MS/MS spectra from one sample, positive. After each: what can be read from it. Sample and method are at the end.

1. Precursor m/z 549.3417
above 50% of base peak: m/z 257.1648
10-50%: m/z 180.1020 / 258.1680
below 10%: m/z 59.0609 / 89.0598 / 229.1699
Not annotated. RT = 5.4 min

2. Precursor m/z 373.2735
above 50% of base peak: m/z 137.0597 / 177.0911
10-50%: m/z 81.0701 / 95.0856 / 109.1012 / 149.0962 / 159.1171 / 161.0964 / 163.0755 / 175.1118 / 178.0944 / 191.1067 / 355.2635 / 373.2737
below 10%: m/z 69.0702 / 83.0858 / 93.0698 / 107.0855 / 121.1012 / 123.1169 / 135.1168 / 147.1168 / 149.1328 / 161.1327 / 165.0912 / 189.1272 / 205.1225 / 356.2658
The ion is C24H37O3+. Confidence 0.99. RT = 5.4 min.
Peaks:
- 69.0702 = C5H9+
- 81.0701 = C6H9+
- 83.0858 = C6H11+
- 93.0698 = C7H9+
- 95.0856 = C7H11+
- 107.0855 = C8H11+
- 109.1012 = C8H13+
- 121.1012 = C9H13+
- 123.1169 = C9H15+
- 135.1168 = C10H15+
- 137.0597 = C8H9O2+
- 147.1168 = C11H15+
- 149.0962 = C10H13O+
- 149.1328 = C11H17+
- 159.1171 = C12H15+
- 161.0964 = C11H13O+
- 161.1327 = C12H17+
- 163.0755 = C10H11O2+
- 165.0912 = C10H13O2+
- 175.1118 = C12H15O+
- 177.0911 = C11H13O2+
- 189.1272 = C13H17O+
- 191.1067 = C12H15O2+
- 205.1225 = C13H17O2+
- 355.2635 = C24H35O2+
- 373.2737 = C24H37O3+ precursor

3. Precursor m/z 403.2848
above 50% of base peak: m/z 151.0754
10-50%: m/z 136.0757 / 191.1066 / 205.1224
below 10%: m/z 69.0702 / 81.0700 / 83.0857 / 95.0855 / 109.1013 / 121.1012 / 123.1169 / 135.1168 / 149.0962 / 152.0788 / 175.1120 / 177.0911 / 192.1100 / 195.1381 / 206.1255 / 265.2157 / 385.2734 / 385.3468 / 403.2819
The ion is C25H39O4+. Confidence 1.00. RT = 5.4 min.
Peaks:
- 81.0700 = C6H9+
- 95.0855 = C7H11+
- 149.0962 = C10H13O+
- 151.0754 = C9H11O2+
- 177.0911 = C11H13O2+
- 191.1066 = C12H15O2+
- 205.1224 = C13H17O2+
- 403.2819 = C25H39O4+ precursor

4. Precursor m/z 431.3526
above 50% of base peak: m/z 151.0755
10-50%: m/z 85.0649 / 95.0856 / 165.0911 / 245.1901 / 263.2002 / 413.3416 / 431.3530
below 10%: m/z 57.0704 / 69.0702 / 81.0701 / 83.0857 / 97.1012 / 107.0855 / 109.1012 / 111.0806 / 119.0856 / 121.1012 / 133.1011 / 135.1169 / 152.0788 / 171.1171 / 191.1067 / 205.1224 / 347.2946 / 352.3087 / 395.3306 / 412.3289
The ion is C28H47O3+. Confidence 0.95. RT = 5.6 min.
Peaks:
- 57.0704 = C4H9+
- 69.0702 = C5H9+
- 81.0701 = C6H9+
- 83.0857 = C6H11+
- 85.0649 = C5H9O+
- 95.0856 = C7H11+
- 97.1012 = C7H13+
- 107.0855 = C8H11+
- 109.1012 = C8H13+
- 111.0806 = C7H11O+
- 119.0856 = C9H11+
- 121.1012 = C9H13+
- 133.1011 = C10H13+
- 135.1169 = C10H15+
- 151.0755 = C9H11O2+
- 165.0911 = C10H13O2+
- 171.1171 = C13H15+
- 191.1067 = C12H15O2+
- 205.1224 = C13H17O2+
- 245.1901 = C17H25O+
- 263.2002 = C17H27O2+
- 347.2946 = C23H39O2+
- 395.3306 = C28H43O+
- 413.3416 = C28H45O2+
- 431.3530 = C28H47O3+ precursor

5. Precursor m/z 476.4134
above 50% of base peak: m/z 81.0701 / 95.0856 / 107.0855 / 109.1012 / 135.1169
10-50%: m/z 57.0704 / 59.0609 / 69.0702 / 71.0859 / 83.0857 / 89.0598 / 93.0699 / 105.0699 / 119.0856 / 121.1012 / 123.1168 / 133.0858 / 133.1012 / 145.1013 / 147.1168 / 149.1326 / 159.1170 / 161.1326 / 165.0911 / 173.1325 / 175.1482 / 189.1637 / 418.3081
Ion C30H54NO3+, likely [M+NH4]+ of C30H50O3; structure open. Likely class: Prenol lipids. Confidence 0.93. RT = 5.6 min.
Peaks:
- 57.0704 = C4H9+
- 69.0702 = C5H9+
- 71.0859 = C5H11+
- 81.0701 = C6H9+
- 83.0857 = C6H11+
- 93.0699 = C7H9+
- 95.0856 = C7H11+
- 105.0699 = C8H9+
- 107.0855 = C8H11+
- 109.1012 = C8H13+
- 119.0856 = C9H11+
- 121.1012 = C9H13+
- 123.1168 = C9H15+
- 133.1012 = C10H13+
- 135.1169 = C10H15+
- 145.1013 = C11H13+
- 147.1168 = C11H15+
- 149.1326 = C11H17+
- 159.1170 = C12H15+
- 161.1326 = C12H17+
- 165.0911 = C10H13O2+
- 173.1325 = C13H17+
- 175.1482 = C13H19+
- 189.1637 = C14H21+

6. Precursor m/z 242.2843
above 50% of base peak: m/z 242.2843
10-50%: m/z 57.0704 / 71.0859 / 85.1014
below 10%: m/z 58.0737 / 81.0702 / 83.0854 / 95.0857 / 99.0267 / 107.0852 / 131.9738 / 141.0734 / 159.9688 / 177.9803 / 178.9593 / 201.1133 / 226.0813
The ion is C16H36N+. Likely class: Organonitrogen compounds. Confidence 1.00. RT = 5.6 min.
Peaks:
- 57.0704 = C4H9+
- 71.0859 = C5H11+
- 85.1014 = C6H13+
- 242.2843 = C16H36N+ precursor

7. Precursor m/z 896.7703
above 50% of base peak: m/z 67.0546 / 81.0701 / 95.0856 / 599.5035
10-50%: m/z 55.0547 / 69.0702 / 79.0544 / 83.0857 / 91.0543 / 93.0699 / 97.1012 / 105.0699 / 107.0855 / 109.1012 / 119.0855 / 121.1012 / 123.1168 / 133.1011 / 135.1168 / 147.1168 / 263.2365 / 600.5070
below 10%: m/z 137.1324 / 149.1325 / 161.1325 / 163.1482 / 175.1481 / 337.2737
triacylglycerol; TG 54:6; C57H98O6; [M+NH4]+. RT = 5.6 min.
Peaks:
- 55.0547 = C4H7+
- 67.0546 = C5H7+
- 69.0702 = C5H9+
- 79.0544 = C6H7+
- 81.0701 = C6H9+
- 83.0857 = C6H11+
- 91.0543 = C7H7+
- 93.0699 = C7H9+
- 95.0856 = C7H11+
- 97.1012 = C7H13+
- 105.0699 = C8H9+
- 107.0855 = C8H11+
- 109.1012 = C8H13+
- 119.0855 = C9H11+
- 121.1012 = C9H13+
- 123.1168 = C9H15+
- 133.1011 = C10H13+
- 135.1168 = C10H15+
- 137.1324 = C10H17+
- 147.1168 = C11H15+
- 149.1325 = C11H17+
- 161.1325 = C12H17+
- 163.1482 = C12H19+
- 175.1481 = C13H19+
- 263.2365 = C18H31O+
- 337.2737 = C21H37O3+
- 599.5035 = C39H67O4+

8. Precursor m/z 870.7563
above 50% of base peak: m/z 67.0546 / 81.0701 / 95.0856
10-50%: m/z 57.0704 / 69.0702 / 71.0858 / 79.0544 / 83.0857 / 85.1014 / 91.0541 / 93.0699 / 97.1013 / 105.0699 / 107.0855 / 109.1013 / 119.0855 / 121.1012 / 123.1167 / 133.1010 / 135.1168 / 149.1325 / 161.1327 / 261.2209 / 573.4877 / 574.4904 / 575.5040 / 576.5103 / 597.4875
Level 3: TG 52:5 | C55H96O6 | [M+NH4]+. Only the total of carbons and double bonds is known. RT = 5.8 min.
Peaks:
- 57.0704 = C4H9+
- 67.0546 = C5H7+
- 69.0702 = C5H9+
- 71.0858 = C5H11+
- 79.0544 = C6H7+
- 81.0701 = C6H9+
- 83.0857 = C6H11+
- 85.1014 = C6H13+
- 91.0541 = C7H7+
- 93.0699 = C7H9+
- 95.0856 = C7H11+
- 97.1013 = C7H13+
- 105.0699 = C8H9+
- 107.0855 = C8H11+
- 109.1013 = C8H13+
- 119.0855 = C9H11+
- 121.1012 = C9H13+
- 123.1167 = C9H15+
- 133.1010 = C10H13+
- 135.1168 = C10H15+
- 149.1325 = C11H17+
- 161.1327 = C12H17+
- 261.2209 = C18H29O+
- 573.4877 = C37H65O4+
- 575.5040 = C37H67O4+
- 597.4875 = C39H65O4+

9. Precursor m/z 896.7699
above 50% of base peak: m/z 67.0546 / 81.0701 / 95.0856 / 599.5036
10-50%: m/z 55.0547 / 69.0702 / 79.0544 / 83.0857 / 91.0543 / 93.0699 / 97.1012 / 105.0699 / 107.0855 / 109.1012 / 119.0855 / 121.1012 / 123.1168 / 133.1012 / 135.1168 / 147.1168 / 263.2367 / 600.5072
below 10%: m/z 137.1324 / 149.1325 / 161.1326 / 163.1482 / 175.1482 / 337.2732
Level 3: TG 54:6 | C57H98O6 | [M+NH4]+. RT = 5.8 min.
Peaks:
- 55.0547 = C4H7+
- 67.0546 = C5H7+
- 69.0702 = C5H9+
- 79.0544 = C6H7+
- 81.0701 = C6H9+
- 83.0857 = C6H11+
- 91.0543 = C7H7+
- 93.0699 = C7H9+
- 95.0856 = C7H11+
- 97.1012 = C7H13+
- 105.0699 = C8H9+
- 107.0855 = C8H11+
- 109.1012 = C8H13+
- 119.0855 = C9H11+
- 121.1012 = C9H13+
- 123.1168 = C9H15+
- 133.1012 = C10H13+
- 135.1168 = C10H15+
- 137.1324 = C10H17+
- 147.1168 = C11H15+
- 149.1325 = C11H17+
- 161.1326 = C12H17+
- 163.1482 = C12H19+
- 175.1482 = C13H19+
- 263.2367 = C18H31O+
- 337.2732 = C21H37O3+
- 599.5036 = C39H67O4+

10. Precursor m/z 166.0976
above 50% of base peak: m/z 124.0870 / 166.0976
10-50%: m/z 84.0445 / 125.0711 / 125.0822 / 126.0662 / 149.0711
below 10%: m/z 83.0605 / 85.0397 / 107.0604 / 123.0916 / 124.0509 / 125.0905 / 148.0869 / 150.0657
The ion is C8H12N3O+. Confidence 0.99. RT = 5.9 min.
Peaks:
- 83.0605 = C4H7N2+
- 84.0445 = C4H6NO+
- 85.0397 = C3H5N2O+
- 123.0916 = C7H11N2+
- 124.0870 = C6H10N3+
- 125.0711 = C6H9N2O+
- 126.0662 = C5H8N3O+
- 148.0869 = C8H10N3+
- 149.0711 = C8H9N2O+
- 150.0657 = C7H8N3O+
- 166.0976 = C8H12N3O+ precursor

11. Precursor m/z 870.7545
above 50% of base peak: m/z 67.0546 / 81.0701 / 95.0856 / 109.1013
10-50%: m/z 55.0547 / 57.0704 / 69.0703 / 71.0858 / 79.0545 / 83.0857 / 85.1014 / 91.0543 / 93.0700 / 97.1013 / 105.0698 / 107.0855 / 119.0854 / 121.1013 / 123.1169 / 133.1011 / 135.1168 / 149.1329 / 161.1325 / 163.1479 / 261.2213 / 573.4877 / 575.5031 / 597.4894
triacylglycerol; TG 52:5; C55H96O6; [M+NH4]+. RT = 5.9 min.
Peaks:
- 55.0547 = C4H7+
- 57.0704 = C4H9+
- 67.0546 = C5H7+
- 69.0703 = C5H9+
- 71.0858 = C5H11+
- 79.0545 = C6H7+
- 81.0701 = C6H9+
- 83.0857 = C6H11+
- 85.1014 = C6H13+
- 91.0543 = C7H7+
- 93.0700 = C7H9+
- 95.0856 = C7H11+
- 97.1013 = C7H13+
- 105.0698 = C8H9+
- 107.0855 = C8H11+
- 109.1013 = C8H13+
- 119.0854 = C9H11+
- 121.1013 = C9H13+
- 123.1169 = C9H15+
- 133.1011 = C10H13+
- 135.1168 = C10H15+
- 149.1329 = C11H17+
- 161.1325 = C12H17+
- 163.1479 = C12H19+
- 261.2213 = C18H29O+
- 573.4877 = C37H65O4+
- 575.5031 = C37H67O4+
- 597.4894 = C39H65O4+

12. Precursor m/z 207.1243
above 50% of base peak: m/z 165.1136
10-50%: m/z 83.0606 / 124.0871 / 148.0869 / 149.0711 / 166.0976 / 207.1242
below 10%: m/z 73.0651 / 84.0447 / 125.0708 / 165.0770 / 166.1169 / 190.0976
Ion C10H15N4O+, likely [M+H]+ of C10H14N4O; structure open. Confidence 0.79. RT = 5.9 min.
Peaks:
- 73.0651 = C4H9O+
- 83.0606 = C4H7N2+
- 124.0871 = C6H10N3+
- 148.0869 = C8H10N3+
- 149.0711 = C8H9N2O+
- 165.1136 = C8H13N4+
- 166.0976 = C8H12N3O+
- 207.1242 = C10H15N4O+ precursor

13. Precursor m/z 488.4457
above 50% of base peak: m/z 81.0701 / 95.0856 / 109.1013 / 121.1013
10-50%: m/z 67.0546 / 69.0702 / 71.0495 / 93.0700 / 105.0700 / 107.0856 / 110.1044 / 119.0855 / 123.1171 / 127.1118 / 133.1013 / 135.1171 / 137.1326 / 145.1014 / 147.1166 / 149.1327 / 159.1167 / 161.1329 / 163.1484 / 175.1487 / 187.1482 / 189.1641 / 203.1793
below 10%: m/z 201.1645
Ion C32H58NO2+, likely [M+NH4]+ of C32H54O2; structure open. Confidence 0.88. RT = 6.0 min.
Peaks:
- 67.0546 = C5H7+
- 69.0702 = C5H9+
- 71.0495 = C4H7O+
- 81.0701 = C6H9+
- 93.0700 = C7H9+
- 95.0856 = C7H11+
- 105.0700 = C8H9+
- 107.0856 = C8H11+
- 109.1013 = C8H13+
- 119.0855 = C9H11+
- 121.1013 = C9H13+
- 123.1171 = C9H15+
- 127.1118 = C8H15O+
- 133.1013 = C10H13+
- 135.1171 = C10H15+
- 137.1326 = C10H17+
- 145.1014 = C11H13+
- 147.1166 = C11H15+
- 149.1327 = C11H17+
- 159.1167 = C12H15+
- 161.1329 = C12H17+
- 163.1484 = C12H19+
- 175.1487 = C13H19+
- 187.1482 = C14H19+
- 189.1641 = C14H21+
- 201.1645 = C15H21+
- 203.1793 = C15H23+

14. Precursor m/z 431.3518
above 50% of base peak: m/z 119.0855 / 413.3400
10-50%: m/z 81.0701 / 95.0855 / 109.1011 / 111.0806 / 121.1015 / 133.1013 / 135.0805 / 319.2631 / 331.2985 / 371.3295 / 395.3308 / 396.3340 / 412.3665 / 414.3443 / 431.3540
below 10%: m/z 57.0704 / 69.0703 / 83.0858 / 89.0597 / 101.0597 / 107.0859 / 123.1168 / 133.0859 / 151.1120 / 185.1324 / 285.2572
The ion is C28H47O3+. Likely class: Steroids and steroid derivatives. Confidence 1.00. RT = 6.0 min.
Peaks:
- 57.0704 = C4H9+
- 69.0703 = C5H9+
- 81.0701 = C6H9+
- 83.0858 = C6H11+
- 95.0855 = C7H11+
- 101.0597 = C5H9O2+
- 107.0859 = C8H11+
- 109.1011 = C8H13+
- 111.0806 = C7H11O+
- 119.0855 = C9H11+
- 121.1015 = C9H13+
- 123.1168 = C9H15+
- 133.1013 = C10H13+
- 135.0805 = C9H11O+
- 151.1120 = C10H15O+
- 185.1324 = C14H17+
- 285.2572 = C21H33+
- 319.2631 = C21H35O2+
- 331.2985 = C23H39O+
- 371.3295 = C26H43O+
- 395.3308 = C28H43O+
- 413.3400 = C28H45O2+
- 431.3540 = C28H47O3+ precursor

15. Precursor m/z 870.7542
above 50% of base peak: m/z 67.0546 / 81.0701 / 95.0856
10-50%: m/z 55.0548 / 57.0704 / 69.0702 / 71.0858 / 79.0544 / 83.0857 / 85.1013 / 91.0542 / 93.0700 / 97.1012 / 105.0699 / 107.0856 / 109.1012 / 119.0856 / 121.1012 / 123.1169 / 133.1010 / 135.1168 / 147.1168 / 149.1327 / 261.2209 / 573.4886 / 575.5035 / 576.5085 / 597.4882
triacylglycerol; TG 52:5; C55H96O6; [M+NH4]+. RT = 6.1 min.
Peaks:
- 55.0548 = C4H7+
- 57.0704 = C4H9+
- 67.0546 = C5H7+
- 69.0702 = C5H9+
- 71.0858 = C5H11+
- 79.0544 = C6H7+
- 81.0701 = C6H9+
- 83.0857 = C6H11+
- 85.1013 = C6H13+
- 91.0542 = C7H7+
- 93.0700 = C7H9+
- 95.0856 = C7H11+
- 97.1012 = C7H13+
- 105.0699 = C8H9+
- 107.0856 = C8H11+
- 109.1012 = C8H13+
- 119.0856 = C9H11+
- 121.1012 = C9H13+
- 123.1169 = C9H15+
- 133.1010 = C10H13+
- 135.1168 = C10H15+
- 147.1168 = C11H15+
- 149.1327 = C11H17+
- 261.2209 = C18H29O+
- 573.4886 = C37H65O4+
- 575.5035 = C37H67O4+
- 597.4882 = C39H65O4+

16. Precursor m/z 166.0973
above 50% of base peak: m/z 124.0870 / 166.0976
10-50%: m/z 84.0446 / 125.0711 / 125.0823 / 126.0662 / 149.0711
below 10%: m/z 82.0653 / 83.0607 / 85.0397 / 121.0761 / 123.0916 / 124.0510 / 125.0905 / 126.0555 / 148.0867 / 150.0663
The ion is C8H12N3O+. Confidence 1.00. RT = 6.1 min.
Peaks:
- 83.0607 = C4H7N2+
- 84.0446 = C4H6NO+
- 85.0397 = C3H5N2O+
- 124.0510 = C5H6N3O+
- 124.0870 = C6H10N3+
- 125.0711 = C6H9N2O+
- 126.0662 = C5H8N3O+
- 148.0867 = C8H10N3+
- 149.0711 = C8H9N2O+
- 150.0663 = C7H8N3O+
- 166.0976 = C8H12N3O+ precursor

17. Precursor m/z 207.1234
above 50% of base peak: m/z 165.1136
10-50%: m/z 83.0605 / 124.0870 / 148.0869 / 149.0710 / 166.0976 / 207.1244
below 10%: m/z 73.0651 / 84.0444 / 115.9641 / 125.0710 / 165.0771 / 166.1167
Ion C10H15N4O+, likely [M+H]+ of C10H14N4O; structure open. Confidence 0.79. RT = 6.1 min.
Peaks:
- 73.0651 = C4H9O+
- 83.0605 = C4H7N2+
- 84.0444 = C4H6NO+
- 124.0870 = C6H10N3+
- 148.0869 = C8H10N3+
- 149.0710 = C8H9N2O+
- 165.1136 = C8H13N4+
- 166.0976 = C8H12N3O+
- 207.1244 = C10H15N4O+ precursor

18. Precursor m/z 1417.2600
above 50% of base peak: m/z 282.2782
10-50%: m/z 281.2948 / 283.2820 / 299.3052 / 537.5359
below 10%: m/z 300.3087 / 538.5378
No annotation. RT = 6.1 min

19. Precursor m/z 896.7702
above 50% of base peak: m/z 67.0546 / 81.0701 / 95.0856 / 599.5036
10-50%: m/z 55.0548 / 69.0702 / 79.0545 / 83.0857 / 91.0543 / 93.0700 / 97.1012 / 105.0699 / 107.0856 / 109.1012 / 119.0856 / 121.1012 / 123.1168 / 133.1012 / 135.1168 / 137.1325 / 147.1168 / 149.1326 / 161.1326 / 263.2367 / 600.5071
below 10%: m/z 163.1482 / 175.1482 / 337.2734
Lipid: TG 54:6 (C57H98O6, [M+NH4]+). RT = 6.1 min.
Peaks:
- 55.0548 = C4H7+
- 67.0546 = C5H7+
- 69.0702 = C5H9+
- 79.0545 = C6H7+
- 81.0701 = C6H9+
- 83.0857 = C6H11+
- 91.0543 = C7H7+
- 93.0700 = C7H9+
- 95.0856 = C7H11+
- 97.1012 = C7H13+
- 105.0699 = C8H9+
- 107.0856 = C8H11+
- 109.1012 = C8H13+
- 119.0856 = C9H11+
- 121.1012 = C9H13+
- 123.1168 = C9H15+
- 133.1012 = C10H13+
- 135.1168 = C10H15+
- 137.1325 = C10H17+
- 147.1168 = C11H15+
- 149.1326 = C11H17+
- 161.1326 = C12H17+
- 163.1482 = C12H19+
- 175.1482 = C13H19+
- 263.2367 = C18H31O+
- 337.2734 = C21H37O3+
- 599.5036 = C39H67O4+

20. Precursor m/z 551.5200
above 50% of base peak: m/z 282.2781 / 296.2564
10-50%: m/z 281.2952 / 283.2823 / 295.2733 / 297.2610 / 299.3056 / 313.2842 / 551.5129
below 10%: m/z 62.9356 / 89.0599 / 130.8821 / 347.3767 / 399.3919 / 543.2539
Not annotated. RT = 6.2 min

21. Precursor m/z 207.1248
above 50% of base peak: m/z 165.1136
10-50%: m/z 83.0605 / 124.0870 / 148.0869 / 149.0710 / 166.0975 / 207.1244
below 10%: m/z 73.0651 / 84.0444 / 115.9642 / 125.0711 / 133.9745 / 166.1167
Ion C10H15N4O+, likely [M+H]+ of C10H14N4O; structure open. Confidence 0.79. RT = 6.3 min.
Peaks:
- 73.0651 = C4H9O+
- 83.0605 = C4H7N2+
- 124.0870 = C6H10N3+
- 148.0869 = C8H10N3+
- 149.0710 = C8H9N2O+
- 165.1136 = C8H13N4+
- 166.0975 = C8H12N3O+
- 207.1244 = C10H15N4O+ precursor

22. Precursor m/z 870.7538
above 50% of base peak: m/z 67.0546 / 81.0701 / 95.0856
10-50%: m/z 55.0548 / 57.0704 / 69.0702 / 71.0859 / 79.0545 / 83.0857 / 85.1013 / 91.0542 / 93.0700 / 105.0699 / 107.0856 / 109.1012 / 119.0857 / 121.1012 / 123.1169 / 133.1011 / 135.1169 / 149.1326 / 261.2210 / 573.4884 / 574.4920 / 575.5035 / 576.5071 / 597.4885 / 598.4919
[M+NH4]+ of TG 52:5, C55H96O6 (rule-based lipid annotation). RT = 6.4 min.
Peaks:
- 55.0548 = C4H7+
- 57.0704 = C4H9+
- 67.0546 = C5H7+
- 69.0702 = C5H9+
- 71.0859 = C5H11+
- 79.0545 = C6H7+
- 81.0701 = C6H9+
- 83.0857 = C6H11+
- 85.1013 = C6H13+
- 91.0542 = C7H7+
- 93.0700 = C7H9+
- 95.0856 = C7H11+
- 105.0699 = C8H9+
- 107.0856 = C8H11+
- 109.1012 = C8H13+
- 119.0857 = C9H11+
- 121.1012 = C9H13+
- 123.1169 = C9H15+
- 133.1011 = C10H13+
- 135.1169 = C10H15+
- 149.1326 = C11H17+
- 261.2210 = C18H29O+
- 573.4884 = C37H65O4+
- 575.5035 = C37H67O4+
- 597.4885 = C39H65O4+

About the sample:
Organism: Rattus norvegicus
Instrument: Q Exactive
Material: feces
Title: ONR RatStudy
Keywords: Sleep Deprivation
